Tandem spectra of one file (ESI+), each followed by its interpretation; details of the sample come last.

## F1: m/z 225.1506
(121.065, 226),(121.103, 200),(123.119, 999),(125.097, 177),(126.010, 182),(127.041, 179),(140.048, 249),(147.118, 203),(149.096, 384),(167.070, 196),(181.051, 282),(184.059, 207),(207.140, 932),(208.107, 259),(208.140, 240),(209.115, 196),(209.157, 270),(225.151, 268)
Composition C13H21O3+; not identified further. Eluted at 2.3 min.
Peak assignments: 121.065 C8H9O+ loss of C5H12O2 | 121.103 C9H13+ loss of C4H8O3 | 123.119 C9H15+ loss of C4H6O3 | 125.097 C8H13O+ loss of C5H8O2 | 127.041 C6H7O3+ loss of C7H14 | 147.118 C11H15+ loss of C2H6O3 | 149.096 C10H13O+ loss of C3H8O2 | 167.070 C9H11O3+ loss of C4H10 | 207.140 C13H19O2+ loss of H2O | 225.151 C13H21O3+ precursor

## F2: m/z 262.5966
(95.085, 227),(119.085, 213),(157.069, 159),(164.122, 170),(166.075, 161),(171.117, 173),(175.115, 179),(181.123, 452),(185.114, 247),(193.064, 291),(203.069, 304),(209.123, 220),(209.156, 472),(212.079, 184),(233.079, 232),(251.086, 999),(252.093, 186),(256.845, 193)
Unassigned. Eluted at 2.5 min.

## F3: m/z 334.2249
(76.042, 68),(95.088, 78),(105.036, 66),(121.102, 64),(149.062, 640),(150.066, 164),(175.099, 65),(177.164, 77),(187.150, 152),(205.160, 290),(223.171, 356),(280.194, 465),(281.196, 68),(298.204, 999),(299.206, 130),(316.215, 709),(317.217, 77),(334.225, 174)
C16H32NO6+; most likely C16H31NO6 as [M+H]+. No structure assigned. Eluted at 2.6 min.
Peak assignments: 95.088 C7H11+ | 121.102 C9H13+ | 149.062 C9H9O2+ loss of C7H23NO4 | 175.099 C8H15O4+ loss of C8H17NO2 | 177.164 C13H21+ loss of C3H11NO6 | 187.150 C14H19+ loss of C2H13NO6 | 205.160 C14H21O+ loss of C2H11NO5 | 223.171 C14H23O2+ loss of C2H9NO4 | 280.194 C16H26NO3+ loss of 3 H2O | 298.204 C16H28NO4+ loss of 2 H2O | 316.215 C16H30NO5+ loss of H2O | 334.225 C16H32NO6+ precursor

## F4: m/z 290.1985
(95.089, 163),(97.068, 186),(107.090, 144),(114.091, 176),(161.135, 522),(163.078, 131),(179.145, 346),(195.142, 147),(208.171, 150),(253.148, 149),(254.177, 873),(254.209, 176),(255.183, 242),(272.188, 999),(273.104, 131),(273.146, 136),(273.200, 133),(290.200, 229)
Composition C14H28NO5+; not identified further. Eluted at 2.7 min.
Peak assignments: 114.091 C6H12NO+ loss of C8H16O4 | 161.135 C12H17+ loss of C2H11NO5 | 179.145 C12H19O+ loss of C2H9NO4 | 195.142 C12H19O2+ loss of C2H9NO3 | 208.171 C13H22NO+ loss of CH6O4 | 254.177 C14H24NO3+ loss of 2 H2O | 272.188 C14H26NO4+ loss of H2O | 290.200 C14H28NO5+ precursor

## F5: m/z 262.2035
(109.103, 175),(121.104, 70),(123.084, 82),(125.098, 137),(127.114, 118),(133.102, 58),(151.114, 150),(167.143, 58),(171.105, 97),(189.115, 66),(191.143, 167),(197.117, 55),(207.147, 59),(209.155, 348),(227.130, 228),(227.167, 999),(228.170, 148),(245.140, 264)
C13H28NO4+; most likely C13H24O4 as [M+NH4]+. No structure assigned. Eluted at 2.9 min.
Peak assignments: 109.103 C8H13+ loss of C5H15NO4 | 125.098 C8H13O+ loss of C5H15NO3 | 127.114 C8H15O+ loss of C5H13NO3 | 133.102 C10H13+ loss of C3H15NO4 | 151.114 C10H15O+ loss of C3H13NO3 | 167.143 C11H19O+ loss of C2H9NO3 | 189.115 C9H17O4+ loss of C4H11N | 191.143 C13H19O+ loss of H9NO3 | 209.155 C13H21O2+ loss of 2 H2O + NH3 | 227.167 C13H23O3+ loss of H2O + NH3

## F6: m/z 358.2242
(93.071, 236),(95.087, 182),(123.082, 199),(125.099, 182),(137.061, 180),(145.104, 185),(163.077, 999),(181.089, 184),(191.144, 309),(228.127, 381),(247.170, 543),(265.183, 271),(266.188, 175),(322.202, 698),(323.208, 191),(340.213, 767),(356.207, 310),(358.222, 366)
Level 4: C18H31NO6 | [M+H]+. Eluted at 2.9 min.
Peak assignments: 93.071 C7H9+ | 95.087 C7H11+ | 123.082 C8H11O+ | 137.061 C8H9O2+ | 145.104 C11H13+ | 163.077 C10H11O2+ loss of C8H21NO4 | 181.089 C10H13O3+ loss of C8H19NO3 | 191.144 C13H19O+ loss of C5H13NO5 | 228.127 C11H18NO4+ loss of C7H14O2 | 247.170 C16H23O2+ loss of C2H9NO4 | 265.183 C16H25O3+ loss of C2H7NO3 | 322.202 C18H28NO4+ loss of 2 H2O | 340.213 C18H30NO5+ loss of H2O | 358.222 C18H32NO6+ precursor

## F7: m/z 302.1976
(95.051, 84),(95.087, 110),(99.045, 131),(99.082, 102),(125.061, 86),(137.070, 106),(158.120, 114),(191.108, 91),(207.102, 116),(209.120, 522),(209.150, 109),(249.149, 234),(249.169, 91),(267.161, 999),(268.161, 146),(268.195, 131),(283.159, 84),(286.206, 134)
C15H28NO5+; most likely C15H24O5 as [M+NH4]+. No structure assigned. Eluted at 3.0 min.
Structure candidates for C15H24O5 [M+NH4]+, most likely first: Dihydroartemisinin, CC1CCC2C(C)C(O)OC3OC4(C)CCC1C32OO4, p=13% | CC1COC2OC3(C)CCC4C(C)C(O)CC1C24OO3, p=6% | CC1C2CCCC3CCC4(C)OOC32C(O4)OC1(C)O, p=4% | CC(=O)CCC1C(C)CCC(C(C)C=O)C1(C=O)OO, p=4% | other, p=73%
Peak assignments: 95.051 C6H7O+ | 95.087 C7H11+ | 99.045 C5H7O2+ | 99.082 C6H11O+ | 125.061 C7H9O2+ loss of C8H19NO3 | 158.120 C8H16NO2+ loss of C7H12O3 | 191.108 C12H15O2+ loss of C3H13NO3 | 207.102 C12H15O3+ loss of C3H13NO2 | 209.120 C12H17O3+ loss of C3H11NO2 | 249.149 C15H21O3+ loss of 2 H2O + NH3 | 267.161 C15H23O4+ loss of H2O + NH3

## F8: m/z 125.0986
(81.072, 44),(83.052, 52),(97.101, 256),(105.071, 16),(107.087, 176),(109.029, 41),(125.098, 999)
Composition C8H13O+; not identified further. Eluted at 3.1 min.
Peak assignments: 97.101 C7H13+ loss of CO | 107.087 C8H11+ loss of H2O | 125.098 C8H13O+ precursor

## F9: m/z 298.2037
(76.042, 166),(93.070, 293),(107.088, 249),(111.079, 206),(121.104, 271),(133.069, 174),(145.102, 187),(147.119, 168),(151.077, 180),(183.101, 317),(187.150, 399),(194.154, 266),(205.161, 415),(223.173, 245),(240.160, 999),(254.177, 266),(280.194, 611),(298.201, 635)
C16H28NO4+; most likely C16H27NO4 as [M+H]+. No structure assigned. Eluted at 3.1 min.
Peak assignments: 93.070 C7H9+ | 107.088 C8H11+ loss of C8H17NO4 | 145.102 C11H13+ loss of C5H15NO4 | 147.119 C11H15+ loss of C5H13NO4 | 151.077 C9H11O2+ loss of C7H17NO2 | 187.150 C14H19+ loss of C2H9NO4 | 194.154 C12H20NO+ loss of C4H8O3 | 205.161 C14H21O+ loss of C2H7NO3 | 223.173 C14H23O2+ loss of C2H5NO2 | 240.160 C13H22NO3+ loss of C3H6O | 254.177 C14H24NO3+ loss of C2H4O | 280.194 C16H26NO3+ loss of H2O | 298.201 C16H28NO4+ precursor

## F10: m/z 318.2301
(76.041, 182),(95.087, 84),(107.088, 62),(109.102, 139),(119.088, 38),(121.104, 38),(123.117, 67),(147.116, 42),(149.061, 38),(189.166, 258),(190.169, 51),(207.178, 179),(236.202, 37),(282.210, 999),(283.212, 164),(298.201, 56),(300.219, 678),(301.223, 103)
C16H32NO5+; most likely C16H31NO5 as [M+H]+. No structure assigned. Eluted at 3.3 min.
Peak assignments: 76.041 C2H6NO2+ | 95.087 C7H11+ | 107.088 C8H11+ | 109.102 C8H13+ | 123.117 C9H15+ loss of C7H17NO5 | 189.166 C14H21+ loss of C2H11NO5 | 207.178 C14H23O+ loss of C2H9NO4 | 282.210 C16H28NO3+ loss of 2 H2O | 300.219 C16H30NO4+ loss of H2O

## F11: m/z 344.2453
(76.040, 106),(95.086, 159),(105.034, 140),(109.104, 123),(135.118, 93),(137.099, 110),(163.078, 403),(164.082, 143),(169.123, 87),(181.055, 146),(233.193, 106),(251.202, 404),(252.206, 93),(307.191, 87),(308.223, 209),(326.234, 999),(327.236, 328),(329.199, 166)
Ion formula probably C18H34NO5+. Eluted at 3.3 min.
Peak assignments: 76.040 C2H6NO2+ | 95.086 C7H11+ | 105.034 C7H5O+ | 135.118 C10H15+ | 137.099 C9H13O+ | 163.078 C10H11O2+ loss of C8H23NO3 | 169.123 C10H17O2+ loss of C8H17NO3 | 233.193 C16H25O+ loss of C2H9NO4 | 251.202 C16H27O2+ loss of C2H7NO3 | 308.223 C18H30NO3+ loss of 2 H2O | 326.234 C18H32NO4+ loss of H2O

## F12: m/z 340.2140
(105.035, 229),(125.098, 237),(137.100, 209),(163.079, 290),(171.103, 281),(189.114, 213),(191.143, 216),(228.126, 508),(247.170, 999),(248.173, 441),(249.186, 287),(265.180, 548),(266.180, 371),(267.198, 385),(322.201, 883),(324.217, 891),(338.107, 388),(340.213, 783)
Composition C18H30NO5+; not identified further. Eluted at 3.5 min.
Peak assignments: 105.035 C7H5O+ | 125.098 C8H13O+ | 171.103 C9H15O3+ loss of C9H15NO2 | 189.114 C9H17O4+ loss of C9H13NO | 228.126 C11H18NO4+ loss of C7H12O | 247.170 C16H23O2+ loss of C2H7NO3 | 249.186 C16H25O2+ loss of C2H5NO3 | 265.180 C16H25O3+ loss of C2H5NO2 | 267.198 C16H27O3+ loss of C2H3NO2 | 322.201 C18H28NO4+ loss of H2O | 340.213 C18H30NO5+ precursor

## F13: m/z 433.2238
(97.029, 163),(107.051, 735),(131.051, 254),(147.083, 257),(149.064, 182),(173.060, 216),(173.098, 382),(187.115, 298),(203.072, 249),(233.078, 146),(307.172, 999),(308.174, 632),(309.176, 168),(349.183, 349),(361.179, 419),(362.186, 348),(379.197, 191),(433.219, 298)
C24H33O7+; most likely C24H32O7 as [M+H]+. No structure assigned. Eluted at 3.6 min.
Peak assignments: 97.029 C5H5O2+ | 107.051 C7H7O+ | 131.051 C9H7O+ | 147.083 C10H11O+ | 173.060 C11H9O2+ | 173.098 C12H13O+ | 187.115 C13H15O+ | 203.072 C12H11O3+ | 307.172 C21H23O2+ loss of C3H10O5 | 349.183 C23H25O3+ loss of CH8O4 | 361.179 C24H25O3+ loss of H8O4 | 379.197 C24H27O4+ loss of 3 H2O

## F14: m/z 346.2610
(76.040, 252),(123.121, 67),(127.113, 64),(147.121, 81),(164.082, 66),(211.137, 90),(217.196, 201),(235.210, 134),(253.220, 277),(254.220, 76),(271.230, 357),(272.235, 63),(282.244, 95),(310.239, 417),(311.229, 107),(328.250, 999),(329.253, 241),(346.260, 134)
C18H36NO5+; most likely C18H35NO5 as [M+H]+. No structure assigned. Eluted at 4.4 min.
Structure candidates for C18H35NO5 [M+H]+, most likely first: CCCCCCC(O)C(O)CCCCCCCC(=O)NCC(=O)O (in silico), p=5% | O=C(O)CNC(=O)CCCCCCCC(O)CCCCCCCO (in silico), p=4% | O=C(O)CNC(=O)CCCCCCCCC(O)CCCCCCO (in silico), p=4% | other, p=87%
Peak assignments: 76.040 C2H6NO2+ | 127.113 C8H15O+ | 217.196 C16H25+ loss of C2H11NO5 | 253.220 C16H29O2+ loss of C2H7NO3 | 271.230 C16H31O3+ loss of C2H5NO2 | 282.244 C17H32NO2+ loss of CH2O2 + H2O | 310.239 C18H32NO3+ loss of 2 H2O | 328.250 C18H34NO4+ loss of H2O | 346.260 C18H36NO5+ precursor

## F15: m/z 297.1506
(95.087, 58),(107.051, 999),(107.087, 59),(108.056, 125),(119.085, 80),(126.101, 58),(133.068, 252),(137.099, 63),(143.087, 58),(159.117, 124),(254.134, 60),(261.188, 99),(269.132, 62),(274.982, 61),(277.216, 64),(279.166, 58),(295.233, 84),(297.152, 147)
Composition C19H21O3+; not identified further. Eluted at 4.4 min.
Peak assignments: 95.087 C7H11+ | 107.051 C7H7O+ loss of C12H14O2 | 107.087 C8H11+ loss of C11H10O3 | 119.085 C9H11+ loss of C10H10O3 | 137.099 C9H13O+ loss of C10H8O2 | 143.087 C11H11+ loss of C8H10O3 | 159.117 C12H15+ loss of C7H6O3 | 297.152 C19H21O3+ precursor

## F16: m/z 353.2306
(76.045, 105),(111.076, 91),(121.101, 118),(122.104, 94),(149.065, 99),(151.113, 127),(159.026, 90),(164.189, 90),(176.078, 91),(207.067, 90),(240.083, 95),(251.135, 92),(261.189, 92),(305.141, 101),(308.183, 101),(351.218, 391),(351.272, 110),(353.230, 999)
Not annotated. Eluted at 4.5 min.

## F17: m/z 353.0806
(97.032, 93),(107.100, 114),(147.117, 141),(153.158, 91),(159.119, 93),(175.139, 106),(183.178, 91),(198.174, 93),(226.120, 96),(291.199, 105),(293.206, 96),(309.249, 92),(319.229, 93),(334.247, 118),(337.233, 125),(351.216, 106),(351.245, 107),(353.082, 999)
No annotation. Eluted at 5.4 min.

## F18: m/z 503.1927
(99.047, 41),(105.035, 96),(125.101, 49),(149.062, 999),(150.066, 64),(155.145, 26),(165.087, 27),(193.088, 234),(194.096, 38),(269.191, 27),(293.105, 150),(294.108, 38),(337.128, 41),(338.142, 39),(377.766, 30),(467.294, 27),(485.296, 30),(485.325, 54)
C26H31O10+; most likely C26H30O10 as [M+H]+. No structure assigned. Eluted at 5.6 min.
Structure candidates for C26H30O10 [M+H]+, most likely first: O=C(CCC(=O)OCCOCCOC(=O)c1ccccc1)OCCOCCOC(=O)c1ccccc1 (in silico), p=22% | other, p=78%
Peak assignments: 105.035 C7H5O+ | 149.062 C9H9O2+ | 193.088 C11H13O3+ | 293.105 C15H17O6+

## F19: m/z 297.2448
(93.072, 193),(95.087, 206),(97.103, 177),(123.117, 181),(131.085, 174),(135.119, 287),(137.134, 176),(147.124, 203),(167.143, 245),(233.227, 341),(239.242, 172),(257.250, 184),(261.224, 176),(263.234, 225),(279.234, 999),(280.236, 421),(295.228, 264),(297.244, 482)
Composition C18H33O3+; not identified further. Eluted at 5.7 min.
Peak assignments: 93.072 C7H9+ | 95.087 C7H11+ | 97.103 C7H13+ | 123.117 C9H15+ loss of C9H18O3 | 135.119 C10H15+ loss of C8H18O3 | 137.134 C10H17+ loss of C8H16O3 | 167.143 C11H19O+ loss of C7H14O2 | 233.227 C17H29+ loss of CH2O2 + H2O | 261.224 C18H29O+ loss of 2 H2O | 279.234 C18H31O2+ loss of H2O | 297.244 C18H33O3+ precursor

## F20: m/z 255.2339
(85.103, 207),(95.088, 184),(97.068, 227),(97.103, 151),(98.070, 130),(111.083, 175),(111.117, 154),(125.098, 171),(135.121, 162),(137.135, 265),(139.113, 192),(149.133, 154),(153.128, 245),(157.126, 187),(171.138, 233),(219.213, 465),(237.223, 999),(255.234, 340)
Composition C16H31O2+; not identified further. Eluted at 5.8 min.
Peak assignments: 85.103 C6H13+ loss of C10H18O2 | 97.103 C7H13+ loss of C9H18O2 | 111.083 C7H11O+ loss of C9H20O | 111.117 C8H15+ loss of C8H16O2 | 125.098 C8H13O+ loss of C8H18O | 139.113 C9H15O+ loss of C7H16O | 153.128 C10H17O+ loss of C6H14O | 171.138 C10H19O2+ loss of C6H12 | 219.213 C16H27+ loss of 2 H2O | 237.223 C16H29O+ loss of H2O | 255.234 C16H31O2+ precursor

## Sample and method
Sample origin: Homo sapiens
Acquired on: maXis
Preparation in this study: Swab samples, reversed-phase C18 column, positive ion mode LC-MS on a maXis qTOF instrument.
Sample metadata: material: swab, ear; method: C18 column, positive mode, maXis
Title: Surferbiome Morocco
Repository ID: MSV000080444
